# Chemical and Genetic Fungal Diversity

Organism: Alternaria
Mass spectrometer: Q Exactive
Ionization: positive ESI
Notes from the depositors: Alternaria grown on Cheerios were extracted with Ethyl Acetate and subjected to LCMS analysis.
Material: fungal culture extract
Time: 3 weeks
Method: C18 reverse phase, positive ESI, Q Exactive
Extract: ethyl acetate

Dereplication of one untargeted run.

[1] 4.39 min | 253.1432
peakList = [(95.0854,63,"C7H11+"),(123.0802,40,"C8H11O+"),(139.0388,84,"C7H7O3+"),(139.0751,68,"C8H11O2+"),(141.0908,47,"C8H13O2+"),(175.1114,49,"C12H15O+"),(177.0881,46),(181.0855,135,"C10H13O3+"),(193.1210,61,"C12H17O2+"),(207.1375,58,"C13H19O2+"),(209.1162,66,"C12H17O3+"),(212.1277,39),(235.1324,179,"C14H19O3+"),(253.1426,999,"precursor")]
Identity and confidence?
C14H21O4+; most likely C14H20O4 as [M+H]+. No structure assigned. Estimated probability 0.97.

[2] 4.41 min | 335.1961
peakList = [(86.0963,146,"C5H12N+"),(128.1068,164,"C7H14NO+"),(134.0962,830,"C9H12N+"),(135.0996,41),(156.1016,40),(180.1015,999,"C10H14NO2+"),(181.1050,61),(317.1847,26)]
What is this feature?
C18H27N2O4+; most likely C18H26N2O4 as [M+H]+. No structure assigned. Class: Carboxylic acids and derivatives. Estimated probability 1.00.
Ranked candidates for C18H26N2O4 [M+H]+: Simplicilliumtide H, CCC(C)C(NC(C)=O)C(=O)N(C)C(Cc1ccccc1)C(=O)O 24%; CC(=O)NC(CC(C)C)C(=O)N(C)C(Cc1ccccc1)C(=O)O (in silico) 6%; other 70%

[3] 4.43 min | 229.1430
peakList = [(57.0337,114,"C3H5O+"),(67.0543,480,"C5H7+"),(81.0698,77,"C6H9+"),(83.0854,67,"C6H11+"),(95.0853,76,"C7H11+"),(109.1011,999,"C8H13+"),(119.0854,95,"C9H11+"),(133.1010,81,"C10H13+"),(154.0497,72),(155.1064,112,"C9H15O2+"),(173.1171,392,"C9H17O3+"),(193.1221,97,"C12H17O2+"),(214.1071,99),(229.1429,557,"precursor")]
Identity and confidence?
C12H21O4+; most likely C12H20O4 as [M+H]+. No structure assigned. Estimated probability 0.93.

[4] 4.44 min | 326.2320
peakList = [(79.0541,66,"C6H7+"),(81.0698,52,"C6H9+"),(86.0963,72,"C5H12N+"),(93.0698,64,"C7H9+"),(107.0854,71,"C8H11+"),(121.1010,114,"C9H13+"),(132.1017,52,"C6H14NO2+"),(149.1323,999,"C11H17+"),(150.0911,71,"C9H12NO+"),(150.1356,58),(168.1017,52,"C9H14NO2+"),(182.1174,38),(195.1377,293,"C12H19O2+"),(326.2317,41,"precursor")]
Which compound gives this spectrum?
Ion formula C18H32NO4+; adduct and structure open. Estimated probability 1.00.

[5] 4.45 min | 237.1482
peakList = [(95.0854,62,"C7H11+"),(107.0853,98,"C8H11+"),(121.1010,109,"C9H13+"),(135.0802,177,"C9H11O+"),(149.0959,167,"C10H13O+"),(163.1478,215,"C12H19+"),(173.1323,125,"C13H17+"),(191.1427,783,"C13H19O+"),(195.1376,190,"C12H19O2+"),(196.0963,79),(209.1531,76,"C13H21O2+"),(219.1376,999,"C14H19O2+"),(220.1410,64),(237.1478,864,"precursor")]
What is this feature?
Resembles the [M+H]+ spectrum of Terrecyclic Acid (C=C1C(=O)CC2C3CCC(C(=O)O)C12CC3(C)C, m/z 249.1485); the precursor differs by -C. Ion C14H21O3+, neutral C14H20O3. Treat the relationship as a lead only.
